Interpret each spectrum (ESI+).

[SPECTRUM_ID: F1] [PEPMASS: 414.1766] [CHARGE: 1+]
59.049 ... 14 "C3H7O+"
117.055 ... 18 "C5H9O3+"
227.107 ... 12 "C15H15O2+"
245.117 ... 15 "C15H17O3+"
259.134 ... 11 "C16H19O3+"
269.118 ... 12 "C17H17O3+"
273.114 ... 16 "C16H17O4+"
287.129 ... 23 "C17H19O4+"
289.145 ... 11 "C17H21O4+"
291.124 ... 14 "C16H19O5+"
297.150 ... 11
301.109 ... 12 "C17H17O5+"
305.140 ... 20 "C17H21O5+"
315.124 ... 37 "C18H19O5+ loss of CH9NO4"
315.161 ... 23
319.119 ... 18 "C17H19O6+ loss of C2H9NO3"
333.135 ... 58 "C18H21O6+ loss of CH7NO3"
333.171 ... 23
337.130 ... 19 "C17H21O7+ loss of C2H7NO2"
343.119 ... 16 "C19H19O6+ loss of H9NO3"
343.156 ... 18
351.146 ... 51 "C18H23O7+ loss of CH5NO2"
361.129 ... 50 "C19H21O7+ loss of 2 H2O + NH3"
361.167 ... 41
379.140 ... 100 "C19H23O8+ loss of H2O + NH3"
379.178 ... 45
397.151 ... 61 "C19H25O9+ loss of NH3"
397.188 ... 16
END
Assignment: C19H28NO9+; most likely C19H24O9 as [M+NH4]+. No structure assigned. Retention time: 4.1 min.

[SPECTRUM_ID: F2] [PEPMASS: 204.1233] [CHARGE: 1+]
81.070 ... 4 "C6H9+"
109.065 ... 14 "C7H9O+ loss of C2H9NO3"
127.075 ... 7 "C7H11O2+ loss of C2H7NO2"
137.060 ... 100 "C8H9O2+ loss of CH9NO2"
155.070 ... 7 "C8H11O3+ loss of CH7NO"
169.086 ... 15 "C9H13O3+ loss of H2O + NH3"
173.081 ... 12 "C8H13O4+ loss of CH5N"
187.096 ... 30 "C9H15O4+ loss of NH3"
END
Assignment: The ion is C9H18NO4+. Retention time: 4.1 min.

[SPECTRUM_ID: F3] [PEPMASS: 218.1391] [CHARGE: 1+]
95.086 ... 5 "C7H11+"
109.101 ... 5 "C8H13+"
111.081 ... 4
113.060 ... 17 "C6H9O2+"
119.086 ... 7 "C9H11+ loss of CH9NO4"
123.080 ... 5
137.096 ... 32 "C9H13O+ loss of CH7NO3"
155.107 ... 21 "C9H15O2+ loss of CH5NO2"
165.091 ... 75 "C10H13O2+ loss of 2 H2O + NH3"
183.101 ... 65 "C10H15O3+ loss of H2O + NH3"
201.112 ... 100 "C10H17O4+ loss of NH3"
END
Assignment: C10H20NO4+; most likely C10H16O4 as [M+NH4]+. No structure assigned. Retention time: 4.1 min.

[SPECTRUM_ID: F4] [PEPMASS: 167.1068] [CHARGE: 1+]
55.018 ... 10 "C3H3O+"
67.054 ... 2
69.070 ... 2
79.054 ... 10 "C6H7+ loss of C4H8O2"
81.070 ... 7 "C6H9+ loss of C4H6O2"
83.049 ... 4 "C5H7O+ loss of C5H8O"
84.960 ... 4
85.028 ... 2
91.054 ... 5 "C7H7+ loss of C3H8O2"
93.070 ... 14 "C7H9+ loss of C3H6O2"
95.049 ... 5 "C6H7O+ loss of C4H8O"
95.086 ... 4 "C7H11+ loss of C3H4O2"
97.065 ... 6 "C6H9O+ loss of C4H6O"
105.070 ... 5 "C8H9+ loss of C2H6O2"
107.050 ... 3 "C7H7O+ loss of C3H8O"
107.086 ... 63 "C8H11+ loss of C2H4O2"
109.065 ... 50 "C7H9O+ loss of C3H6O"
111.081 ... 3 "C7H11O+ loss of C3H4O"
121.065 ... 3 "C8H9O+ loss of C2H6O"
121.101 ... 29
123.080 ... 2
125.096 ... 9 "C8H13O+ loss of C2H2O"
131.085 ... 18 "C10H11+ loss of 2 H2O"
139.075 ... 4 "C8H11O2+ loss of C2H4"
139.112 ... 13 "C9H15O+ loss of CO"
149.096 ... 50 "C10H13O+ loss of H2O"
167.106 ... 100 "C10H15O2+ (precursor)"
END
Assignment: The ion is C10H15O2+. Retention time: 4.1 min.

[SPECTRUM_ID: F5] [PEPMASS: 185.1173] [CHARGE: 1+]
57.034 ... 4
79.054 ... 4 "C6H7+"
81.070 ... 5 "C6H9+"
93.070 ... 7 "C7H9+ loss of C3H8O3"
95.086 ... 4 "C7H11+ loss of C3H6O3"
97.065 ... 5 "C6H9O+ loss of C4H8O2"
107.086 ... 38 "C8H11+ loss of C2H6O3"
109.065 ... 21 "C7H9O+ loss of C3H8O2"
111.044 ... 4 "C6H7O2+ loss of C4H10O"
121.101 ... 32
125.096 ... 12 "C8H13O+ loss of C2H4O2"
131.085 ... 11 "C10H11+ loss of 3 H2O"
139.112 ... 17 "C9H15O+ loss of CH2O2"
149.096 ... 34 "C10H13O+ loss of 2 H2O"
167.106 ... 100 "C10H15O2+ loss of H2O"
185.117 ... 4 "C10H17O3+ (precursor)"
END
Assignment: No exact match. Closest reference: Loliolide, CC1(C)CC(O)CC2(C)OC(=O)C=C12 ([M+H]+ 197.1172), shifted by -12.0000 (-C). Ion C10H17O3+, neutral C10H16O3. The link is tentative. Retention time: 4.1 min.

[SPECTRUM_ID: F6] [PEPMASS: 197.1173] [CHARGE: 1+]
55.018 ... 34 "C3H3O+"
79.054 ... 11 "C6H7+"
81.070 ... 13 "C6H9+"
85.029 ... 11 "C4H5O2+"
91.054 ... 28 "C7H7+"
93.070 ... 36 "C7H9+"
95.049 ... 17 "C6H7O+"
95.086 ... 16 "C7H11+"
97.065 ... 14 "C6H9O+"
97.101 ... 29 "C7H13+"
99.044 ... 39 "C5H7O2+ loss of C6H10O"
101.024 ... 59 "C4H5O3+ loss of C7H12"
105.070 ... 11 "C8H9+ loss of C3H8O3"
107.086 ... 31 "C8H11+ loss of C3H6O3"
109.065 ... 10 "C7H9O+ loss of C4H8O2"
109.101 ... 23 "C8H13+ loss of C3H4O3"
119.086 ... 60 "C9H11+ loss of C2H6O3"
121.065 ... 16 "C8H9O+ loss of C3H8O2"
123.080 ... 18
133.101 ... 62 "C10H13+ loss of CH2O2 + H2O"
137.060 ... 21 "C8H9O2+ loss of C3H8O"
137.096 ... 93 "C9H13O+ loss of C2H4O2"
151.112 ... 80 "C10H15O+ loss of CH2O2"
161.096 ... 31 "C11H13O+ loss of 2 H2O"
165.091 ... 15 "C10H13O2+ loss of CH4O"
169.122 ... 11 "C10H17O2+ loss of CO"
179.106 ... 100 "C11H15O2+ loss of H2O"
197.117 ... 69 "C11H17O3+ (precursor)"
END
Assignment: The ion is C11H17O3+. Possibly formed in the source. Retention time: 4.1 min.

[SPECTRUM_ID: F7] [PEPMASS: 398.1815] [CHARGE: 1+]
169.086 ... 10 "C9H13O3+"
187.096 ... 61 "C9H15O4+"
229.123 ... 12 "C15H17O2+"
243.138 ... 11 "C16H19O2+"
257.118 ... 12 "C16H17O3+"
271.133 ... 22 "C17H19O3+"
273.148 ... 11 "C17H21O3+"
275.128 ... 13 "C16H19O4+"
289.144 ... 22 "C17H21O4+"
299.128 ... 29 "C18H19O4+ loss of CH9NO4"
299.164 ... 9
301.144 ... 9 "C18H21O4+ loss of CH7NO4"
303.123 ... 16 "C17H19O5+ loss of C2H9NO3"
317.103 ... 9 "C17H17O6+ loss of C2H11NO2"
317.139 ... 53 "C18H21O5+ loss of CH7NO3"
317.175 ... 10
321.134 ... 14 "C17H21O6+ loss of C2H7NO2"
327.123 ... 14 "C19H19O5+ loss of H9NO3"
335.112 ... 14 "C17H19O7+ loss of C2H9NO"
335.150 ... 38 "C18H23O6+ loss of CH5NO2"
345.133 ... 47 "C19H21O6+ loss of 2 H2O + NH3"
345.171 ... 21
363.106 ... 14
363.144 ... 100 "C19H23O7+ loss of H2O + NH3"
363.183 ... 18
381.116 ... 15
381.155 ... 76 "C19H25O8+ loss of NH3"
398.185 ... 29 "C19H28NO8+ (precursor)"
END
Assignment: C19H28NO8+; most likely C19H24O8 as [M+NH4]+. No structure assigned. Retention time: 4.1 min.

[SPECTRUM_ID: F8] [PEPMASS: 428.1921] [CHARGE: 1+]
59.049 ... 15 "C3H7O+"
273.112 ... 16
283.133 ... 16 "C18H19O3+"
285.149 ... 16 "C18H21O3+"
287.128 ... 25 "C17H19O4+"
301.108 ... 15 "C17H17O5+"
301.144 ... 31 "C18H21O4+"
305.139 ... 17 "C17H21O5+"
311.128 ... 16 "C19H19O4+"
315.123 ... 19 "C18H19O5+"
319.118 ... 15 "C17H19O6+"
319.155 ... 19 "C18H23O5+"
329.139 ... 45 "C19H21O5+ loss of CH9NO4"
333.134 ... 23 "C18H21O6+ loss of C2H9NO3"
347.112 ... 24 "C18H19O7+ loss of C2H11NO2"
347.149 ... 61 "C19H23O6+ loss of CH7NO3"
351.144 ... 20 "C18H23O7+ loss of C2H7NO2"
357.133 ... 26 "C20H21O6+ loss of H9NO3"
365.122 ... 24 "C18H21O8+ loss of C2H9NO"
365.160 ... 40 "C19H25O7+ loss of CH5NO2"
375.105 ... 13
375.144 ... 73 "C20H23O7+ loss of 2 H2O + NH3"
375.182 ... 20
393.115 ... 30
393.154 ... 100 "C20H25O8+ loss of H2O + NH3"
411.124 ... 18
411.169 ... 56
428.194 ... 20 "C20H30NO9+ (precursor)"
END
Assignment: C20H30NO9+; most likely C20H26O9 as [M+NH4]+. No structure assigned. Retention time: 4.1 min.

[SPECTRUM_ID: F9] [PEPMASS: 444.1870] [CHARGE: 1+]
81.070 ... 9 "C6H9+"
84.081 ... 7
101.024 ... 13 "C4H5O3+"
102.092 ... 5
103.039 ... 7 "C4H7O3+"
123.117 ... 34 "C9H15+"
145.050 ... 14 "C6H9O4+"
187.096 ... 5 "C9H15O4+"
202.107 ... 9 "C9H16NO4+"
204.123 ... 5 "C9H18NO4+"
244.154 ... 100 "C12H22NO4+"
270.170 ... 4 "C14H24NO4+"
299.128 ... 4 "C18H19O4+"
303.124 ... 5 "C17H19O5+"
317.139 ... 5 "C18H21O5+"
331.118 ... 4 "C18H19O6+"
345.134 ... 10 "C19H21O6+ loss of CH9NO4"
345.171 ... 4
349.129 ... 6 "C18H21O7+ loss of C2H9NO3"
363.145 ... 13 "C19H23O7+ loss of CH7NO3"
373.128 ... 6 "C20H21O7+ loss of H9NO3"
373.166 ... 5
381.155 ... 9 "C19H25O8+ loss of CH5NO2"
391.139 ... 14 "C20H23O8+ loss of 2 H2O + NH3"
391.178 ... 6
409.150 ... 21 "C20H25O9+ loss of H2O + NH3"
409.189 ... 5
427.157 ... 8
END
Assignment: Ion formula probably C20H30NO10+. Retention time: 4.2 min.

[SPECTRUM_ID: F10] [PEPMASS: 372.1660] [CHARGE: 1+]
187.112 ... 10 "C13H15O+"
203.107 ... 15 "C13H15O2+"
205.122 ... 10 "C13H17O2+"
217.122 ... 14 "C14H17O2+"
227.107 ... 10 "C15H15O2+"
229.122 ... 10 "C15H17O2+"
231.102 ... 16 "C14H15O3+"
245.117 ... 25 "C15H17O3+"
247.133 ... 13 "C15H19O3+"
249.112 ... 13 "C14H17O4+"
259.097 ... 11 "C15H15O4+"
263.128 ... 32 "C15H19O4+"
273.112 ... 30 "C16H17O4+ loss of CH9NO4"
273.148 ... 19
277.107 ... 19 "C15H17O5+ loss of C2H9NO3"
291.123 ... 57 "C16H19O5+ loss of CH7NO3"
291.158 ... 23
295.118 ... 14 "C15H19O6+ loss of C2H7NO2"
301.107 ... 13 "C17H17O5+ loss of H9NO3"
301.144 ... 20
309.133 ... 52 "C16H21O6+ loss of CH5NO2"
319.118 ... 49 "C17H19O6+ loss of 2 H2O + NH3"
319.155 ... 44
337.128 ... 100 "C17H21O7+ loss of H2O + NH3"
337.165 ... 49
355.139 ... 62 "C17H23O8+ loss of NH3"
355.176 ... 19
372.168 ... 15 "C17H26NO8+ (precursor)"
END
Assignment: C17H26NO8+; most likely C17H22O8 as [M+NH4]+. No structure assigned. Retention time: 4.2 min.

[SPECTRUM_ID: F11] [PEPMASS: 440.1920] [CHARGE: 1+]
267.138 ... 14 "C18H19O2+"
271.133 ... 14 "C17H19O3+"
295.133 ... 16 "C19H19O3+"
297.149 ... 13 "C19H21O3+"
299.128 ... 19 "C18H19O4+"
313.107 ... 14 "C18H17O5+"
313.144 ... 28 "C19H21O4+"
315.159 ... 13 "C19H23O4+"
317.139 ... 14 "C18H21O5+"
327.123 ... 14 "C19H19O5+"
331.154 ... 20 "C19H23O5+"
341.138 ... 39 "C20H21O5+ loss of CH9NO4"
341.176 ... 17
345.133 ... 19 "C19H21O6+ loss of C2H9NO3"
359.111 ... 14 "C19H19O7+ loss of C2H11NO2"
359.149 ... 58 "C20H23O6+ loss of CH7NO3"
363.144 ... 19 "C19H23O7+ loss of C2H7NO2"
369.131 ... 24
377.121 ... 20 "C19H21O8+ loss of C2H9NO"
377.160 ... 39 "C20H25O7+ loss of CH5NO2"
387.143 ... 64 "C21H23O7+ loss of 2 H2O + NH3"
387.182 ... 24
405.115 ... 25
405.154 ... 100 "C21H25O8+ loss of H2O + NH3"
405.193 ... 16
423.123 ... 15
423.167 ... 65 "C21H27O9+ loss of NH3"
440.190 ... 29 "C21H30NO9+ (precursor)"
END
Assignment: C21H30NO9+; most likely C21H26O9 as [M+NH4]+. No structure assigned. Retention time: 4.2 min.

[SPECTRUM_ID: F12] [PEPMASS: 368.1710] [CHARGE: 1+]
157.086 ... 11 "C8H13O3+"
229.123 ... 12 "C15H17O2+"
241.123 ... 15 "C16H17O2+"
243.138 ... 14 "C16H19O2+"
245.117 ... 12 "C15H17O3+"
259.133 ... 18 "C16H19O3+"
269.118 ... 15 "C17H17O3+ loss of CH9NO4"
269.154 ... 9
271.134 ... 9 "C17H19O3+ loss of CH7NO4"
273.112 ... 11 "C16H17O4+ loss of C2H9NO3"
287.128 ... 43 "C17H19O4+ loss of CH7NO3"
287.164 ... 23
289.143 ... 10 "C17H21O4+ loss of CH5NO3"
291.123 ... 12 "C16H19O5+ loss of C2H7NO2"
305.139 ... 42 "C17H21O5+ loss of CH5NO2"
305.175 ... 18
315.123 ... 35 "C18H19O5+ loss of 2 H2O + NH3"
315.160 ... 38
332.153 ... 9
333.096 ... 15
333.134 ... 90 "C18H21O6+ loss of H2O + NH3"
333.170 ... 41
336.108 ... 13
350.164 ... 20
351.108 ... 12
351.144 ... 100 "C18H23O7+ loss of NH3"
351.181 ... 42
368.172 ... 45 "C18H26NO7+ (precursor)"
END
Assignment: C18H26NO7+; most likely C18H22O7 as [M+NH4]+. No structure assigned. Retention time: 4.2 min.

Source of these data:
Source given for the study: environmental samples
Instrument: Q Exactive
This injection: extract: solid phase extraction (PPL); material: surface seawater dissolved organic matter; setting: pier surface seawater; method: positive mode, MS2 DDA, Q Exactive
Project: DOM Inter-Lab LC-MS/MS study - SIO DOM sample
Keywords: DOM, LC-MS/MS, Inter-Lab comparison
Accession: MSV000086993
